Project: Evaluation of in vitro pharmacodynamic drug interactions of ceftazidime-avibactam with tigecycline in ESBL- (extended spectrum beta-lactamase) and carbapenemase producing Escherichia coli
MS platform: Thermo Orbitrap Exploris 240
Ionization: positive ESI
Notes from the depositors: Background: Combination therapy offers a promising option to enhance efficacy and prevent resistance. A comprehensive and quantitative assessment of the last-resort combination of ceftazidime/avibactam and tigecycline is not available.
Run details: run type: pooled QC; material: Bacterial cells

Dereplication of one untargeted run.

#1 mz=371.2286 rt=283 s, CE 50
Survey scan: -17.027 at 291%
70.065 999 C4H8N+
72.081 175 C4H10N+
84.044 128 C4H6NO+
86.097 63 C5H12N+
96.080 33
115.090 35
127.086 500 C6H11N2O+
155.081 363 C7H11N2O2+
169.134 30
Which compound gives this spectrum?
Likely formula C17H30N4O5 ([M+H]+, ion C17H31N4O5+). Class: Polypeptides.
Possible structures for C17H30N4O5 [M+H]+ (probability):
22% CC(C)C(NC(=O)C(NC(=O)C1CCCN1C(=O)CN)C(C)C)C(=O)O (in silico)
78% other

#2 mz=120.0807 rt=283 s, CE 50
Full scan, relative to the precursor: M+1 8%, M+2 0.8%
42.034 13
77.038 15
91.054 43 C7H7+ (loss of CH3N)
93.070 86 C7H9+ (loss of HCN)
95.049 15
103.054 401 C8H7+ (loss of NH3)
105.044 14
120.081 999 C8H10N+ (precursor)
Annotation?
Ion formula C8H10N+; adduct and structure open. May be an in-source fragment.

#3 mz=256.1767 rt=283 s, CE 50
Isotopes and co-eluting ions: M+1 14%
70.065 84 C4H8N+
72.081 152 C4H10N+
98.060 376 C5H8NO+
124.112 101 C8H14N+
127.087 98 C6H11N2O+
152.107 136 C9H14NO+
169.133 472 C9H17N2O+ (loss of C2H5N3O)
197.128 999 C10H17N2O2+ (loss of CH5N3)
239.150 91 C11H19N4O2+ (loss of NH3)
256.177 411 C11H22N5O2+ (precursor)
Annotation?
Likely formula C11H21N5O2 ([M+H]+, ion C11H22N5O2+). Class: Carboxylic acids and derivatives.
Possible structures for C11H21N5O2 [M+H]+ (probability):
20% CC(C)C1NC(=O)C(CCCNC(=N)N)NC1=O (in silico)
80% other

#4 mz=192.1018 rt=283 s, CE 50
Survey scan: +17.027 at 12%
79.054 85 C6H7+
91.054 129 C7H7+
103.054 120 C8H7+ (loss of C3H7NO2)
105.070 850 C8H9+ (loss of C3H5NO2)
118.065 178 C8H8N+ (loss of C3H6O2)
119.073 298 C8H9N+•
120.081 109 C8H10N+ (loss of C3H4O2)
129.070 142 C10H9+ (loss of CH5NO2)
146.096 999 C10H12N+ (loss of CH2O2)
192.102 247 C11H14NO2+ (precursor)
What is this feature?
Ion formula C11H14NO2+; adduct and structure open.

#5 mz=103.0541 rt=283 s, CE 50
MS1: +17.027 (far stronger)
77.038 228 C6H5+ (loss of C2H2)
95.049 138
103.054 999 C8H7+ (precursor)
Identity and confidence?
Ion formula C8H7+; adduct and structure open.

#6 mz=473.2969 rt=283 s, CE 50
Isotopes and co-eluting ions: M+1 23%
69.070 66 C5H9+
72.081 78 C4H10N+
84.045 81 C4H6NO+
86.096 999 C5H12N+
102.055 66 C4H8NO2+
215.139 177 C10H19N2O3+
231.171 48
243.134 99 C11H19N2O4+
What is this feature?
Ion formula C22H41N4O7+; adduct and structure open.

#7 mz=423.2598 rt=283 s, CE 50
70.065 999 C4H8N+
86.096 35
116.070 107 C5H10NO2+
183.149 62 C10H19N2O+
213.123 346 C10H17N2O3+
Identity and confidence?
Likely formula C21H34N4O5 ([M+H]+, ion C21H35N4O5+). Class: Polypeptides.
Possible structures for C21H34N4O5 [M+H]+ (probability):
7% CC(C)CC(NC(=O)C1CCCN1)C(=O)N1CCCC1C(=O)N1CCCC1C(=O)O (in silico)
6% CCC(C)C(NC(=O)C1CCCN1)C(=O)N1CCCC1C(=O)N1CCCC1C(=O)O (in silico)
87% other

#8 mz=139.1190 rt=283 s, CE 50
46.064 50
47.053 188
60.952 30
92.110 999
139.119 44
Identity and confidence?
No annotation.

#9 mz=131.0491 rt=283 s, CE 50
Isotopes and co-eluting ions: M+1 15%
77.038 55 C6H5+ (loss of C3H2O)
86.096 96
103.054 999 C8H7+ (loss of CO)
What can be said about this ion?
Ion formula C9H7O+; adduct and structure open.
Possible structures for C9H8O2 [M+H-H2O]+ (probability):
30% Cinnamic acid, O=C(O)C=Cc1ccccc1
70% other

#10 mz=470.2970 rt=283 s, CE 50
70.065 999 C4H8N+
72.081 390 C4H10N+
84.081 95 C5H10N+
86.096 63 C5H12N+
127.086 685 C6H11N2O+
155.081 665 C7H11N2O2+
169.134 52 C9H17N2O+
226.155 83 C11H20N3O2+
254.151 197 C14H22O4+•
284.028 43
What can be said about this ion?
Likely formula C22H39N5O6 ([M+H]+, ion C22H40N5O6+).
Possible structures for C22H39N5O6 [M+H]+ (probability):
21% CC(C)C(NC(=O)C(NC(=O)C(NC(=O)C1CCCN1C(=O)CN)C(C)C)C(C)C)C(=O)O (in silico)
79% other

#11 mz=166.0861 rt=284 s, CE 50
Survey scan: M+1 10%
103.054 113 C8H7+ (loss of CH5NO2)
120.081 999 C8H10N+ (loss of CH2O2)
Identity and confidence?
[M+H]+ of Phenylalanine (C9H11NO2); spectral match. NC(Cc1ccccc1)C(=O)O

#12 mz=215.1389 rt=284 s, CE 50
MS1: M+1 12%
70.065 999 C4H8N+ pyrrolinium (proline/pyrrolidine immonium)
72.081 86 C4H10N+ valine immonium
74.060 50 C3H8NO+
86.096 73 C5H12N+
116.071 76 C5H10NO2+ (*NC(C(=O)O)C(C)C)
215.139 36 C10H19N2O3+ (precursor)
Which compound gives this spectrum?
[M+H]+ of H-Pro-Val-OH (C10H18N2O3); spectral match. CC(C)C(NC(=O)C1CCCN1)C(=O)O. Class: Carboxylic acids and derivatives. Co-elutes with 6, which gives this ion as a fragment: possibly formed in the source.

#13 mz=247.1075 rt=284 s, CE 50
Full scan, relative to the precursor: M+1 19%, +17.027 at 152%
56.049 86 C3H6N+
70.065 496 C4H8N+
102.055 110 C4H8NO2+
130.065 470 C9H8N+
132.044 126 C8H6NO+
146.060 59 C9H8NO+
158.060 999 C10H8NO+ (loss of C3H7NO2)
160.076 118 C10H10NO+ (loss of C3H5NO2)
201.102 581 C12H13N2O+ (loss of CH2O2)
247.107 166 C13H15N2O3+ (precursor)
Annotation?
Likely formula C13H14N2O3 ([M+H]+, ion C13H15N2O3+).
Possible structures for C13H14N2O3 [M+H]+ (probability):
10% CC1NC(C(=O)O)CC12C(=O)Nc1ccccc12 (in silico)
3% CC1NC(C)C2(OC1=O)C(=O)Nc1ccccc12 (in silico)
87% other

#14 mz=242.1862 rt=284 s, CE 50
84.081 623 C5H10N+
85.040 292 C3H5N2O+
86.096 441 C5H12N+
112.076 211 C6H10NO+
113.107 258 C6H13N2+
141.102 482 C7H13N2O+
152.143 155 C10H18N+ (loss of C2H6N2O2)
197.165 266 C11H21N2O+ (loss of CH3NO)
225.160 999 C12H21N2O2+ (loss of NH3)
242.186 235 C12H24N3O2+ (precursor)
What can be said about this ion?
Likely formula C12H23N3O2 ([M+H]+, ion C12H24N3O2+).
Possible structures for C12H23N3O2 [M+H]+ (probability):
34% 3-(4-aminobutyl)-6-(2-methylpropyl)piperazine-2,5-dione, CC(C)CC1NC(=O)C(CCCCN)NC1=O
12% 3-(4-aminobutyl)-6-[(2S)-butan-2-yl]piperazine-2,5-dione, CCC(C)C1NC(=O)C(CCCCN)NC1=O (in silico)
54% other

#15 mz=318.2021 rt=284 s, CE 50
60.044 344 C2H6NO+
72.081 999 C4H10N+
74.060 145 C3H8NO+
86.096 325 C5H12N+
87.055 119 C3H7N2O+
101.071 98 C4H9N2O+
114.091 118 C6H12NO+
128.107 98 C7H14NO+
159.113 739 C7H15N2O2+
173.128 424 C8H17N2O2+
What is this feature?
Likely formula C14H27N3O5 ([M+H]+, ion C14H28N3O5+).
Possible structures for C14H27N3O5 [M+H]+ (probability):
12% Ser-Val-Leu, CC(C)CC(NC(=O)C(NC(=O)C(N)CO)C(C)C)C(=O)O
6% Ser-Leu-Val, CC(C)CC(NC(=O)C(N)CO)C(=O)NC(C(=O)O)C(C)C
4% Ser-Val-Ile, CCC(C)C(NC(=O)C(NC(=O)C(N)CO)C(C)C)C(=O)O
78% other

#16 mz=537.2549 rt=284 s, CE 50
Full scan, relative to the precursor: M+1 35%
84.045 333 C4H6NO+
86.096 341 C5H12N+
120.081 999 C8H10N+
132.102 177 C6H14NO2+
148.060 131 C5H10NO4+
166.086 180 C9H12NO2+
262.165 75 C12H24NO5+
282.278 108
327.763 80
426.738 83
Best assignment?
Likely formula C25H36N4O9 ([M+H]+, ion C25H37N4O9+).
Possible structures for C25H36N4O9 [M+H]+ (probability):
17% CCC(C)C(NC(=O)C(CCC(=O)O)NC(=O)C(CCC(=O)O)NC(=O)C(N)Cc1ccccc1)C(=O)O
83% other

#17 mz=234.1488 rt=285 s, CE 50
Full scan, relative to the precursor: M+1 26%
86.097 123 C5H12N+
103.054 194 C8H7+
105.070 999 C8H9+
119.073 126 C8H9N+•
120.081 323 C8H10N+
129.070 107 C10H9+
132.081 346 C9H10N+
146.097 113 C10H12N+ (loss of C4H8O2)
188.143 494 C13H18N+ (loss of CH2O2)
234.151 135 C14H20NO2+ (precursor)
Which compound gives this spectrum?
Ion formula C14H20NO2+; adduct and structure open.

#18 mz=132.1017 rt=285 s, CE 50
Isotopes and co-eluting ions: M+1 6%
44.049 121 C2H6N+ (loss of C4H8O2)
86.096 999 C5H12N+ (loss of CH2O2)
Annotation?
C6H13NO2, [M+H]+: Leucine or an isomer (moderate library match). C(C(C)C)C(N)C(=O)O Ambiguous: Norleucine (CCCCC(N)C(=O)O) fits too. Co-elutes with 16, which gives this ion as a fragment: possibly formed in the source.

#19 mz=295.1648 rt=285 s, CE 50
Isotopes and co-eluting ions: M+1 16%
86.096 62 C5H12N+
91.054 290 C7H7+
119.049 202 C8H7O+
136.076 999 C8H10NO+
Best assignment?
H-Tyr-Leu-OH, CC(C)CC(NC(=O)C(N)Cc1ccc(O)cc1)C(=O)O or a close isomer (C15H22N2O4, [M+H]+). Class: Carboxylic acids and derivatives.
Possible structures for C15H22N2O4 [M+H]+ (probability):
41% H-Tyr-Leu-OH, CC(C)CC(NC(=O)C(N)Cc1ccc(O)cc1)C(=O)O
9% H-Tyr-Ile-OH, CCC(C)C(NC(=O)C(N)Cc1ccc(O)cc1)C(=O)O
50% other

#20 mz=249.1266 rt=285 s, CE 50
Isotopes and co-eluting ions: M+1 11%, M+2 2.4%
55.054 43 C4H7+
56.049 999 C3H6N+
61.011 706 C2H5S+
72.081 305 C4H10N+
74.060 80 C3H8NO+
104.053 772 C4H10NS+
136.076 50 C8H10NO+
155.118 36 C8H15N2O+ (loss of C2H6O2S)
158.100 45 C8H16NS+ (loss of C2H5NO3)
201.123 74 C9H17N2O3+ (loss of CH4S)
Best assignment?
[M+H]+ of C10H20N2O3S. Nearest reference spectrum met-val, CSCCC(N)C(=O)NC(C(=O)O)C(C)C; the fit is partial, so an isomer is as likely. Compound class: Carboxylic acids and derivatives.

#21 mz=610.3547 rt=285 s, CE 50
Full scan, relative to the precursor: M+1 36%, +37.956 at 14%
70.065 999 C4H8N+
86.096 40
127.086 135 C6H11N2O+
155.081 90 C7H11N2O2+
183.149 182 C10H19N2O+
215.139 95 C10H19N2O3+
226.119 52 C10H16N3O3+
272.161 38
311.209 32
Best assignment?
Ion formula C28H48N7O8+; adduct and structure open.

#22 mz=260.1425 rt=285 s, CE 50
56.050 92 C3H6N+
84.044 108 C4H6NO+
84.081 311 C5H10N+
111.055 110 C5H7N2O+
139.086 448 C7H11N2O+
167.118 169 C9H15N2O+ (loss of C2H7NOS)
177.102 87 C10H13N2O+ (loss of CH9NOS)
195.113 999 C10H15N2O2+ (loss of CH7NS)
243.116 430 C11H19N2O2S+ (loss of NH3)
260.143 124 C11H22N3O2S+ (precursor)
Annotation?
Likely formula C11H21N3O2S ([M+H]+, ion C11H22N3O2S+).

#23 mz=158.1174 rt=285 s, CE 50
43.054 138 C3H7+
44.049 195 C2H6N+
56.049 999 C3H6N+
69.070 167 C5H9+ (loss of C3H7NO2)
70.065 325 C4H8N+ (loss of C4H8O2)
71.085 126 C5H11+ (loss of C3H5NO2)
102.055 99 C4H8NO2+ (loss of C4H8)
112.112 677 C7H14N+ (loss of CH2O2)
143.073 162
158.118 423 C8H16NO2+ (precursor)
Which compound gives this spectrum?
Likely formula C8H15NO2 ([M+H]+, ion C8H16NO2+). Class: Carboxylic acids and derivatives.

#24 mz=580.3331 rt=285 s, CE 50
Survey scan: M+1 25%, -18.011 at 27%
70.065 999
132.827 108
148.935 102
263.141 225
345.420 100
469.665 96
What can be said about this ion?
No confident match or formula.

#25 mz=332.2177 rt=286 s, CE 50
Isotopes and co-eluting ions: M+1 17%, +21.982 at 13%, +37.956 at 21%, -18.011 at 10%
56.049 131 C3H6N+
58.065 226 C3H8N+
69.070 92 C5H9+
74.060 388 C3H8NO+
86.096 859 C5H12N+
91.054 409 C7H7+
101.071 244 C4H9N2O+
142.123 132 C8H16NO+
187.144 999 C9H19N2O2+
240.268 101
Identity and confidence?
Likely formula C15H29N3O5 ([M+H]+, ion C15H30N3O5+).
Possible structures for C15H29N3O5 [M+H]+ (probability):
50% Ile-Thr-Val, CCC(C)C(N)C(=O)NC(C(=O)NC(C(=O)O)C(C)C)C(C)O
8% Leu-Thr-Val, CC(C)CC(N)C(=O)NC(C(=O)NC(C(=O)O)C(C)C)C(C)O
42% other

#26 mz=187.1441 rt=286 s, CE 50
56.049 999 C3H6N+
58.065 589 C3H8N+
69.070 734 C5H9+
70.065 417 C4H8N+
74.060 906 C3H8NO+
84.044 448 C4H6NO+
86.096 738 C5H12N+
101.071 714 C4H9N2O+ (loss of C5H10O)
124.112 325 C8H14N+ (loss of CH5NO2)
142.123 796 C8H16NO+ (loss of CH3NO)
Annotation?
Ion formula C9H19N2O2+; adduct and structure open.

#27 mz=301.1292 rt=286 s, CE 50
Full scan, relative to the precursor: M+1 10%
82.052 202
83.060 128 C4H7N2+
91.054 70 C7H7+
93.045 62 C5H5N2+
110.071 999 C5H8N3+
136.076 252 C8H10NO+
166.061 87 C7H8N3O2+
228.113 187 C13H14N3O+ (loss of C2H3NO2)
273.135 74 C14H17N4O2+ (loss of CO)
301.130 303 C15H17N4O3+ (precursor)
What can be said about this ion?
Likely formula C15H16N4O3 ([M+H]+, ion C15H17N4O3+). Class: Carboxylic acids and derivatives.
Possible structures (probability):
19% O=C1NC(Cc2cnc[nH]2)C(=O)NC1Cc1ccc(O)cc1 as [M+H]+ (in silico)
5% YH dipeptide, NC(Cc1ccc(O)cc1)C(=O)NC(Cc1cnc[nH]1)C(=O)O as [M+H-H2O]+
76% other

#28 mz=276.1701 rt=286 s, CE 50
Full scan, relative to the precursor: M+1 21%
84.081 703 C5H10N+
91.054 999 C7H7+
112.076 200 C6H10NO+
113.035 136 C4H5N2O2+
120.081 704 C8H10N+
130.065 142 C9H8N+
175.086 441 C10H11N2O+
231.150 244 C14H19N2O+ (loss of CH3NO)
259.144 847 C15H19N2O2+ (loss of NH3)
276.170 157 C15H22N3O2+ (precursor)
Best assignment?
Likely formula C15H21N3O2 ([M+H]+, ion C15H22N3O2+).
Possible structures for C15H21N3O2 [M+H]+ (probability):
17% 3-(4-aminobutyl)-6-benzylpiperazine-2,5-dione, NCCCCC1NC(=O)C(Cc2ccccc2)NC1=O
5% CC(C)(N)CC1NC(=O)C(Cc2ccccc2)NC1=O (in silico)
78% other

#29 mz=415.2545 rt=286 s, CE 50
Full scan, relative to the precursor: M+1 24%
55.054 42 C4H7+
70.065 999 C4H8N+
72.081 368 C4H10N+
74.060 101 C3H8NO+
169.134 107 C9H17N2O+
171.114 130 C8H15N2O2+
197.129 84 C10H17N2O2+
199.108 74 C9H15N2O3+
217.155 44 C10H21N2O3+
What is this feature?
Likely formula C19H34N4O6 ([M+H]+, ion C19H35N4O6+). Class: Polypeptides.
Possible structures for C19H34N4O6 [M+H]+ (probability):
21% CC(C)C(NC(=O)C(NC(=O)C1CCCN1C(=O)C(N)C(C)O)C(C)C)C(=O)O (in silico)
79% other

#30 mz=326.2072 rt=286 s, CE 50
70.065 999 C4H8N+
84.081 95 C5H10N+
86.096 100 C5H12N+
116.071 107 C5H10NO2+
183.148 154 C10H19N2O+
211.143 31
229.156 46
Annotation?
Likely formula C16H27N3O4 ([M+H]+, ion C16H28N3O4+).
Possible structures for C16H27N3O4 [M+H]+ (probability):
15% Pro-Ile-Pro, CCC(C)C(NC(=O)C1CCCN1)C(=O)N1CCCC1C(=O)O
8% Ile-Pro-Pro, CCC(C)C(N)C(=O)N1CCCC1C(=O)N1CCCC1C(=O)O
7% Pro-Leu-Pro, CC(C)CC(NC(=O)C1CCCN1)C(=O)N1CCCC1C(=O)O
70% other

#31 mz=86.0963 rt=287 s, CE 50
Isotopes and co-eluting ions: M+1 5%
41.039 249 C3H5+ (loss of C2H7N)
42.034 95 C2H4N+ (loss of C3H8)
43.054 390 C3H7+ (loss of C2H5N)
44.049 999 C2H6N+ (loss of C3H6)
69.070 85 C5H9+ (loss of NH3)
86.096 531 C5H12N+ (precursor)
Which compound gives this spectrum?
Ion formula C5H12N+; adduct and structure open. May be an in-source fragment.

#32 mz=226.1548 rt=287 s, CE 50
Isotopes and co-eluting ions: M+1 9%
70.065 500 C4H8N+
84.081 286 C5H10N+
112.076 52 C6H10NO+
125.071 641 C6H9N2O+
153.066 32
154.074 194 C7H10N2O2+•
181.133 106 C10H17N2O+ (loss of CH3NO)
209.128 999 C11H17N2O2+ (loss of NH3)
226.155 201 C11H20N3O2+ (precursor)
Best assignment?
Likely formula C11H19N3O2 ([M+H]+, ion C11H20N3O2+). Class: Carboxylic acids and derivatives.
Possible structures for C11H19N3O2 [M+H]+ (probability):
30% NCCCCC1NC(=O)C2CCCN2C1=O
70% other

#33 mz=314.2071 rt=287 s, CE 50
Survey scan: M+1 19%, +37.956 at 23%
55.054 69 C4H7+
70.065 563 C4H8N+
72.081 999 C4H10N+
84.081 39
86.096 132 C5H12N+
96.081 86 C6H10N+
116.071 420 C5H10NO2+
171.149 160 C9H19N2O+
184.990 42
187.144 68 C9H19N2O2+
Identity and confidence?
Likely formula C15H27N3O4 ([M+H]+, ion C15H28N3O4+). Class: Carboxylic acids and derivatives.
Possible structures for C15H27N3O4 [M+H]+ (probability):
45% Val-Val-Pro, CC(C)C(N)C(=O)NC(C(=O)N1CCCC1C(=O)O)C(C)C
55% other

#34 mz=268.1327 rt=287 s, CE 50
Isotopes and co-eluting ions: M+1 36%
79.054 132 C6H7+
91.054 177 C7H7+
103.054 344 C8H7+
105.070 152 C8H9+
119.073 376 C8H9N+•
120.081 460 C8H10N+
130.065 999 C9H8N+
131.073 263 C9H9N+•
205.100 114 C16H13+ (loss of CH5NO2)
222.127 350 C16H16N+ (loss of CH2O2)
What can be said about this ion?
Ion formula C17H18NO2+; adduct and structure open. Class: Carboxylic acids and derivatives.
Possible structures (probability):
17% O=C(O)C(Cc1ccccc1)NCC(O)c1ccccc1 as [M+H-H2O]+ (in silico)
9% 2-(1,3-dihydroisoindol-2-yl)-3-phenylpropanoic acid, O=C(O)C(Cc1ccccc1)N1Cc2ccccc2C1 as [M+H]+
74% other

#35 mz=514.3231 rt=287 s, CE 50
55.054 48 C4H7+
70.065 999 C4H8N+
72.081 651 C4H10N+
74.060 92 C3H8NO+
169.134 144 C9H17N2O+
171.112 175 C8H15N2O2+
171.149 43 C9H19N2O+
197.128 91 C10H17N2O2+
199.108 132 C9H15N2O3+
298.174 145
Identity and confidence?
Likely formula C24H43N5O7 ([M+H]+, ion C24H44N5O7+). Class: Polypeptides.
Possible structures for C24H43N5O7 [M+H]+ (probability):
22% CC(C)C(NC(=O)C(NC(=O)C(NC(=O)C1CCCN1C(=O)C(N)C(C)O)C(C)C)C(C)C)C(=O)O (in silico)
78% other

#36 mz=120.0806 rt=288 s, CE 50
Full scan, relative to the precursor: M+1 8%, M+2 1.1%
42.034 14
77.038 14
91.054 43 C7H7+ (loss of CH3N)
93.070 88 C7H9+ (loss of HCN)
95.049 13
103.054 440 C8H7+ (loss of NH3)
105.044 15
120.081 999 C8H10N+ (precursor)
What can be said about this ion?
Ion formula C8H10N+; adduct and structure open.

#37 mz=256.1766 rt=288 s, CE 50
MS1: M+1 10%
70.065 76 C4H8N+
72.081 144 C4H10N+
98.060 385 C5H8NO+
124.112 106 C8H14N+
127.087 89 C6H11N2O+
152.107 135 C9H14NO+
169.133 478 C9H17N2O+ (loss of C2H5N3O)
197.128 999 C10H17N2O2+ (loss of CH5N3)
239.150 94 C11H19N4O2+ (loss of NH3)
256.177 419 C11H22N5O2+ (precursor)
Identity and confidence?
Likely formula C11H21N5O2 ([M+H]+, ion C11H22N5O2+). Class: Carboxylic acids and derivatives.
Possible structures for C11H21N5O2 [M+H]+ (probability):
20% CC(C)C1NC(=O)C(CCCNC(=N)N)NC1=O (in silico)
80% other

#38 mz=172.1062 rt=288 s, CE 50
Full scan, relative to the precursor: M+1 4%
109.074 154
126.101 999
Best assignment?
Not annotated.
